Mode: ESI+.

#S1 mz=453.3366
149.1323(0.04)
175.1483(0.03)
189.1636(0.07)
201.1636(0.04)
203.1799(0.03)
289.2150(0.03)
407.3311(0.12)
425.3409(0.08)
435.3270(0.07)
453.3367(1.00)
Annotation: The ion is C30H45O3+. tR 5.3 min.
Annotated peaks: 453.3367 = C30H45O3+ precursor; 435.3270 = C30H43O2+ (loss of H2O); 425.3409 = C29H45O2+ (loss of CO); 407.3311 = C29H43O+ (loss of CH2O2); 203.1799 = C15H23+; 201.1636 = C15H21+; 189.1636 = C14H21+; 175.1483 = C13H19+; 149.1323 = C11H17+

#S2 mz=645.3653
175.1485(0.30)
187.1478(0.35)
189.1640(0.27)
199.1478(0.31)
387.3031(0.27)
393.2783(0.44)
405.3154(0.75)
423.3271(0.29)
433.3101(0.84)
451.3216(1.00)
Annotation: Level 3: related to the [M+H]+ ion of 3-O-Galloylarjungenin, CC1(C)CCC2(C(=O)O)CCC3(C)C(=CCC4C5(C)CC(O)C(OC(=O)c6cc(O)c(O)c(O)c6)C(C)(CO)C5CCC43C)C2C1O, with -C (-12.0000 Da). Formula C36H52O10, [M+H]+. The formula is firmer than the structure. tR 5.5 min.
Annotated peaks: 451.3216 = C30H43O3+; 433.3101 = C30H41O2+; 423.3271 = C29H43O2+; 405.3154 = C29H41O+; 393.2783 = C27H37O2+; 387.3031 = C29H39+; 199.1478 = C15H19+; 189.1640 = C14H21+; 187.1478 = C14H19+; 175.1485 = C13H19+

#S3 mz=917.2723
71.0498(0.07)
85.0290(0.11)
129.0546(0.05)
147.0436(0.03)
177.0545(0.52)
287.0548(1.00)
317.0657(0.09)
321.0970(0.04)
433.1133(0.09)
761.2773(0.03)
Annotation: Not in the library, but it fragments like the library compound (CC1OC(OCC2OC(Oc3c(-c4ccc(O)cc4)oc4cc(OC5OC(C)C(O)C(O)C5O)cc(O)c4c3=O)C(O)C(O)C2OC(=O)C=Cc2ccc(O)cc2)C(O)C(O)C1O) offset by +30.0106 = +CH2O. That gives C43H48O22 ([M+H]+). The formula is firmer than the structure. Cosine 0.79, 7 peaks. tR 5.0 min.
Annotated peaks: 433.1133 = C21H21O10+; 321.0970 = C16H17O7+; 317.0657 = C16H13O7+; 287.0548 = C15H11O6+; 177.0545 = C10H9O3+; 147.0436 = C9H7O2+; 129.0546 = C6H9O3+; 85.0290 = C4H5O2+; 71.0498 = C4H7O+

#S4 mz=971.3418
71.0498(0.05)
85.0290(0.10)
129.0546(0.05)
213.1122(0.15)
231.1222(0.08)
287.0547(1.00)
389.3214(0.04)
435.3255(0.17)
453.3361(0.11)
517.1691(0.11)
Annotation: No confident match or formula. tR 5.1 min.

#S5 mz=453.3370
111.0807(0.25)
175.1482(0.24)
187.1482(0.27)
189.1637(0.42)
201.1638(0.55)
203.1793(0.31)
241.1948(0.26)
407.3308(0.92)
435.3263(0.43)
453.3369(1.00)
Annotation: The ion is C30H45O3+. Likely class: Prenol lipids. tR 5.0 min.
Annotated peaks: 453.3369 = C30H45O3+ precursor; 435.3263 = C30H43O2+ (loss of H2O); 407.3308 = C29H43O+ (loss of CH2O2); 241.1948 = C18H25+; 203.1793 = C15H23+; 201.1638 = C15H21+; 189.1637 = C14H21+; 187.1482 = C14H19+; 175.1482 = C13H19+; 111.0807 = C7H11O+

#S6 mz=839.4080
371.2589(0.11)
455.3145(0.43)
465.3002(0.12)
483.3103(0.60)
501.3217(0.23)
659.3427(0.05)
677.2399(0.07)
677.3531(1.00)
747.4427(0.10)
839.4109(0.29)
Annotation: No confident match or formula. tR 5.0 min.

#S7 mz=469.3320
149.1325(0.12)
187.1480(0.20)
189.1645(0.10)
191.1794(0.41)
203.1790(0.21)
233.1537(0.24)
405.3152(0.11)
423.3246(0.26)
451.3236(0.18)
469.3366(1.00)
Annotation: Unassigned. tR 5.5 min.

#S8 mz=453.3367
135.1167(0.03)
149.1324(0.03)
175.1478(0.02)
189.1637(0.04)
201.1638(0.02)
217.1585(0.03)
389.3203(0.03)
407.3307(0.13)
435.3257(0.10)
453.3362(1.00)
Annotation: The ion is C30H45O3+. Possibly formed in the source. tR 5.4 min.
Annotated peaks: 453.3362 = C30H45O3+ precursor; 435.3257 = C30H43O2+ (loss of H2O); 407.3307 = C29H43O+ (loss of CH2O2); 389.3203 = C29H41+ (loss of CH2O2 + H2O); 217.1585 = C15H21O+; 201.1638 = C15H21+; 189.1637 = C14H21+; 175.1478 = C13H19+; 149.1324 = C11H17+; 135.1167 = C10H15+

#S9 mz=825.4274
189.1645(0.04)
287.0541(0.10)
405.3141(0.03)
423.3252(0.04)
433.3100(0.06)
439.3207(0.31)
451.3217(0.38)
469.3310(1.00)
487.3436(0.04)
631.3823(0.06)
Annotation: C42H65O16+; most likely C42H64O16 as [M+H]+. No structure assigned. tR 5.5 min.
Annotated peaks: 631.3823 = C36H55O9+; 487.3436 = C30H47O5+; 469.3310 = C30H45O4+; 451.3217 = C30H43O3+; 439.3207 = C29H43O3+; 433.3100 = C30H41O2+; 287.0541 = C15H11O6+; 189.1645 = C14H21+

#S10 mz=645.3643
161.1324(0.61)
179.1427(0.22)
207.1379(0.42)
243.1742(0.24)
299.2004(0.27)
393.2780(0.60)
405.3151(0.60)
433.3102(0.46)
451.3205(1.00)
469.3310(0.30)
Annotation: The ion is C36H53O10+. tR 5.3 min.
Annotated peaks: 469.3310 = C30H45O4+; 451.3205 = C30H43O3+; 433.3102 = C30H41O2+; 405.3151 = C29H41O+; 393.2780 = C27H37O2+; 299.2004 = C20H27O2+; 243.1742 = C17H23O+; 207.1379 = C13H19O2+; 179.1427 = C12H19O+; 161.1324 = C12H17+

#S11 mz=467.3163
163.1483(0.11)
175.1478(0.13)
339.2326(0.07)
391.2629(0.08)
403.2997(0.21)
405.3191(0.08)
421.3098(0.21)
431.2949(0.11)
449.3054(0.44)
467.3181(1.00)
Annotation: The ion is C30H43O4+. Possibly formed in the source. tR 5.5 min.
Annotated peaks: 467.3181 = C30H43O4+ precursor; 449.3054 = C30H41O3+ (loss of H2O); 431.2949 = C30H39O2+ (loss of 2 H2O); 421.3098 = C29H41O2+ (loss of CH2O2); 403.2997 = C29H39O+ (loss of CH2O2 + H2O); 391.2629 = C27H35O2+ (loss of C3H8O2); 339.2326 = C23H31O2+; 175.1478 = C13H19+; 163.1483 = C12H19+

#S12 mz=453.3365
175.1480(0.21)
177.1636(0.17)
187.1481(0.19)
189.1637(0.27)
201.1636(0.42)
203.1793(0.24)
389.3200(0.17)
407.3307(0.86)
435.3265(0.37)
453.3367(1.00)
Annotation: The ion is C30H45O3+. Possibly formed in the source. tR 5.5 min.
Annotated peaks: 453.3367 = C30H45O3+ precursor; 435.3265 = C30H43O2+ (loss of H2O); 407.3307 = C29H43O+ (loss of CH2O2); 389.3200 = C29H41+ (loss of CH2O2 + H2O); 203.1793 = C15H23+; 201.1636 = C15H21+; 189.1637 = C14H21+; 187.1481 = C14H19+; 177.1636 = C13H21+; 175.1480 = C13H19+

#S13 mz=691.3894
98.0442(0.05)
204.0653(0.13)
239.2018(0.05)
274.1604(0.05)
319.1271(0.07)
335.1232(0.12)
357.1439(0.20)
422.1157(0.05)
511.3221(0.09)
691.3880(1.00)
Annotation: No confident match or formula. tR 5.2 min.

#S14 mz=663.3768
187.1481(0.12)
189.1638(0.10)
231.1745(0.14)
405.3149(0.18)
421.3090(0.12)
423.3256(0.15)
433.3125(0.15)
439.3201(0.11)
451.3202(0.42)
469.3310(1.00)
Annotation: C36H55O11+; most likely C36H54O11 as [M+H]+. No structure assigned. tR 5.2 min.
Chance of each structure for C36H54O11 [M+H]+: CC1(C(=O)O)CCC2(C)CCC3(C)C(=CC(=O)C4C5(C)CCC(OC6OC(C(=O)O)C(O)C(O)C6O)C(C)(CO)C5CCC43C)C2C1 (in silico) (0.16); none of these (0.84)
Annotated peaks: 469.3310 = C30H45O4+; 451.3202 = C30H43O3+; 439.3201 = C29H43O3+; 423.3256 = C29H43O2+; 421.3090 = C29H41O2+; 405.3149 = C29H41O+; 231.1745 = C16H23O+; 189.1638 = C14H21+; 187.1481 = C14H19+

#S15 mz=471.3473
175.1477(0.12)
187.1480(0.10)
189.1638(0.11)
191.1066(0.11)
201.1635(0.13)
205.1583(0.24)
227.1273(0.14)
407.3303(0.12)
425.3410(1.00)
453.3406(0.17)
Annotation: The ion is C30H47O4+. tR 5.4 min.
Annotated peaks: 425.3410 = C29H45O2+ (loss of CH2O2); 407.3303 = C29H43O+ (loss of CH2O2 + H2O); 227.1273 = C12H19O4+; 205.1583 = C14H21O+; 201.1635 = C15H21+; 191.1066 = C12H15O2+; 189.1638 = C14H21+; 187.1480 = C14H19+; 175.1477 = C13H19+

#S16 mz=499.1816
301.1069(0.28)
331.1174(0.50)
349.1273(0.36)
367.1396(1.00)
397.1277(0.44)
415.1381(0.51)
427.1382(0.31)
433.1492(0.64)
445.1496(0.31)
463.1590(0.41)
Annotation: Ion formula probably C23H31O12+. tR 5.0 min.
Annotated peaks: 463.1590 = C23H27O10+ (loss of 2 H2O); 445.1496 = C23H25O9+ (loss of 3 H2O); 433.1492 = C22H25O9+ (loss of CH6O3); 427.1382 = C23H23O8+ (loss of H8O4); 415.1381 = C22H23O8+ (loss of CH8O4); 397.1277 = C22H21O7+; 367.1396 = C18H23O8+; 349.1273 = C18H21O7+; 331.1174 = C18H19O6+; 301.1069 = C17H17O5+

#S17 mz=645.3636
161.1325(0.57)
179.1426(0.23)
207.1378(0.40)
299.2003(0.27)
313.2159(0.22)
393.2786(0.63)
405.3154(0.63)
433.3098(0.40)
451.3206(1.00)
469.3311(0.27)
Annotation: The ion is C36H53O10+. tR 5.3 min.
Annotated peaks: 469.3311 = C30H45O4+; 451.3206 = C30H43O3+; 433.3098 = C30H41O2+; 405.3154 = C29H41O+; 393.2786 = C27H37O2+; 313.2159 = C21H29O2+; 299.2003 = C20H27O2+; 207.1378 = C13H19O2+; 179.1426 = C12H19O+; 161.1325 = C12H17+

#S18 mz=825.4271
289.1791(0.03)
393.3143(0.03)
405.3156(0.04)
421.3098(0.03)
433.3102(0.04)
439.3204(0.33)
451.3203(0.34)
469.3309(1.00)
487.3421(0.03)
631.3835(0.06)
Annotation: C42H65O16+; most likely C42H64O16 as [M+H]+. No structure assigned. tR 5.5 min.
Annotated peaks: 631.3835 = C36H55O9+; 469.3309 = C30H45O4+; 451.3203 = C30H43O3+; 439.3204 = C29H43O3+

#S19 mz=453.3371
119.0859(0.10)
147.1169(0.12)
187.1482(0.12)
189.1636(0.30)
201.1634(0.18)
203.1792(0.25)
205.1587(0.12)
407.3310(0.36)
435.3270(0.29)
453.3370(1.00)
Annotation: The ion is C30H45O3+. Possibly formed in the source. tR 5.5 min.
Annotated peaks: 453.3370 = C30H45O3+ precursor; 435.3270 = C30H43O2+ (loss of H2O); 407.3310 = C29H43O+ (loss of CH2O2); 205.1587 = C14H21O+; 203.1792 = C15H23+; 201.1634 = C15H21+; 189.1636 = C14H21+; 187.1482 = C14H19+; 147.1169 = C11H15+; 119.0859 = C9H11+

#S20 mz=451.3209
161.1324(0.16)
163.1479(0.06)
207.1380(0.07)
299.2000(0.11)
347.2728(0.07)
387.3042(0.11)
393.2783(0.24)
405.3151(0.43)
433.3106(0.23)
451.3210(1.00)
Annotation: The ion is C30H43O3+. tR 5.3 min.
Annotated peaks: 451.3210 = C30H43O3+ precursor; 433.3106 = C30H41O2+ (loss of H2O); 405.3151 = C29H41O+ (loss of CH2O2); 393.2783 = C27H37O2+ (loss of C3H6O); 387.3042 = C29H39+ (loss of CH2O2 + H2O); 347.2728 = C26H35+; 299.2000 = C20H27O2+; 207.1380 = C13H19O2+; 163.1479 = C12H19+; 161.1324 = C12H17+

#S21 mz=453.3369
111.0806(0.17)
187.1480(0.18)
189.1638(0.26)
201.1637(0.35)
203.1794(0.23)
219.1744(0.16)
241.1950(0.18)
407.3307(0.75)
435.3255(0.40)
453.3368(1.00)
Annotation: The ion is C30H45O3+. tR 5.0 min.
Annotated peaks: 453.3368 = C30H45O3+ precursor; 435.3255 = C30H43O2+ (loss of H2O); 407.3307 = C29H43O+ (loss of CH2O2); 241.1950 = C18H25+; 219.1744 = C15H23O+; 203.1794 = C15H23+; 201.1637 = C15H21+; 189.1638 = C14H21+; 187.1480 = C14H19+; 111.0806 = C7H11O+

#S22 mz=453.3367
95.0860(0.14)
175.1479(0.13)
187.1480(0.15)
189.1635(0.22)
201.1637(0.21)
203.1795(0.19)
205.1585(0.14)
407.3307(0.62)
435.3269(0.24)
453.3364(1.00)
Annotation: The ion is C30H45O3+. Likely class: Prenol lipids. Possibly formed in the source. tR 5.4 min.
Annotated peaks: 453.3364 = C30H45O3+ precursor; 435.3269 = C30H43O2+ (loss of H2O); 407.3307 = C29H43O+ (loss of CH2O2); 205.1585 = C14H21O+; 203.1795 = C15H23+; 201.1637 = C15H21+; 189.1635 = C14H21+; 187.1480 = C14H19+; 175.1479 = C13H19+; 95.0860 = C7H11+

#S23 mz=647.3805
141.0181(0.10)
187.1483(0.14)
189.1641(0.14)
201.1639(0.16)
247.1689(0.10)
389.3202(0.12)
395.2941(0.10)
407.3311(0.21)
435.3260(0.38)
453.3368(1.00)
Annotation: The ion is C36H55O10+. tR 5.4 min.
Annotated peaks: 453.3368 = C30H45O3+; 435.3260 = C30H43O2+; 407.3311 = C29H43O+; 395.2941 = C27H39O2+; 389.3202 = C29H41+; 247.1689 = C16H23O2+; 201.1639 = C15H21+; 189.1641 = C14H21+; 187.1483 = C14H19+; 141.0181 = C6H5O4+

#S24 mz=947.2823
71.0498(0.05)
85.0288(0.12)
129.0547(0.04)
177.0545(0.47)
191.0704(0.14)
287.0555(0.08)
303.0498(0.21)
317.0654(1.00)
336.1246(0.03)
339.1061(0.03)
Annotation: The ion is C44H51O23+. tR 5.0 min.
Annotated peaks: 317.0654 = C16H13O7+; 303.0498 = C15H11O7+; 287.0555 = C15H11O6+; 191.0704 = C11H11O3+; 177.0545 = C10H9O3+; 129.0547 = C6H9O3+; 85.0288 = C4H5O2+; 71.0498 = C4H7O+

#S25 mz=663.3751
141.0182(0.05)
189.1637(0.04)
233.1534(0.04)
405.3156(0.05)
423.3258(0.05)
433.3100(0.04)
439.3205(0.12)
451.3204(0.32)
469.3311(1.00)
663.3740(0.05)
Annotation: C36H55O11+; most likely C36H54O11 as [M+H]+. No structure assigned. tR 5.2 min.
Chance of each structure for C36H54O11 [M+H]+: CC1(C(=O)O)CCC2(C)CCC3(C)C(=CC(=O)C4C5(C)CCC(OC6OC(C(=O)O)C(O)C(O)C6O)C(C)(CO)C5CCC43C)C2C1 (in silico) (0.16); none of these (0.84)
Annotated peaks: 663.3740 = C36H55O11+ precursor; 469.3311 = C30H45O4+; 451.3204 = C30H43O3+; 439.3205 = C29H43O3+; 423.3258 = C29H43O2+; 405.3156 = C29H41O+; 233.1534 = C15H21O2+; 189.1637 = C14H21+; 141.0182 = C6H5O4+

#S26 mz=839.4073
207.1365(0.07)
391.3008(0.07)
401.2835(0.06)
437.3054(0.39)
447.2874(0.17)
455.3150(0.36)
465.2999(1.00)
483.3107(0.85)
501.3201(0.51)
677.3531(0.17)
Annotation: The ion is C42H63O17+. tR 5.3 min.
Annotated peaks: 677.3531 = C36H53O12+; 501.3201 = C30H45O6+; 483.3107 = C30H43O5+; 465.2999 = C30H41O4+; 455.3150 = C29H43O4+; 437.3054 = C29H41O3+; 401.2835 = C29H37O+; 391.3008 = C28H39O+

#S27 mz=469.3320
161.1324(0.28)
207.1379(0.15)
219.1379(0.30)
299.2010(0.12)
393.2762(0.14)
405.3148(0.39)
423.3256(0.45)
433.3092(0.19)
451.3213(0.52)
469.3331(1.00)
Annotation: The ion is C30H45O4+. tR 5.3 min.
Annotated peaks: 469.3331 = C30H45O4+ precursor; 451.3213 = C30H43O3+ (loss of H2O); 433.3092 = C30H41O2+ (loss of 2 H2O); 423.3256 = C29H43O2+ (loss of CH2O2); 405.3148 = C29H41O+ (loss of CH2O2 + H2O); 299.2010 = C20H27O2+; 219.1379 = C14H19O2+; 207.1379 = C13H19O2+; 161.1324 = C12H17+

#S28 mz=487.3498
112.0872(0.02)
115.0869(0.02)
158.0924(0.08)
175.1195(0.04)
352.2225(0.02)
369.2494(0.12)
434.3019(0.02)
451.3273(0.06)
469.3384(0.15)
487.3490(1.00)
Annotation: C24H47N4O6+; most likely C24H46N4O6 as [M+H]+. No structure assigned. Likely class: Carboxylic acids and derivatives. tR 5.0 min.
Annotated peaks: 487.3490 = C24H47N4O6+ precursor; 469.3384 = C24H45N4O5+ (loss of H2O); 451.3273 = C24H43N4O4+ (loss of 2 H2O); 434.3019 = C24H40N3O4+ (loss of 2 H2O + NH3); 369.2494 = C18H33N4O4+; 175.1195 = C6H15N4O2+; 158.0924 = C6H12N3O2+; 115.0869 = C5H11N2O+; 112.0872 = C5H10N3+

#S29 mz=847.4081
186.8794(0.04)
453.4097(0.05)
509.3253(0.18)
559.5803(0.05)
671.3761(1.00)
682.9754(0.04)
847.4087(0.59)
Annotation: The ion is C42H64NaO16+. Likely class: Prenol lipids. tR 5.2 min.
Annotated peaks: 847.4087 = C42H64NaO16+ precursor; 671.3761 = C36H56NaO10+; 453.4097 = C32H53O+

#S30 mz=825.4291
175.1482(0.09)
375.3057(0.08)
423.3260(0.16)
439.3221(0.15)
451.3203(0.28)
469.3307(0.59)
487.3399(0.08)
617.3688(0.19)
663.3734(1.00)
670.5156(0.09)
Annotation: No annotation. tR 5.1 min.

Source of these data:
Sample origin: Sesbania emerus
Instrument: Orbitrap Fusion
Setting: botanical garden, adult live plants
Title: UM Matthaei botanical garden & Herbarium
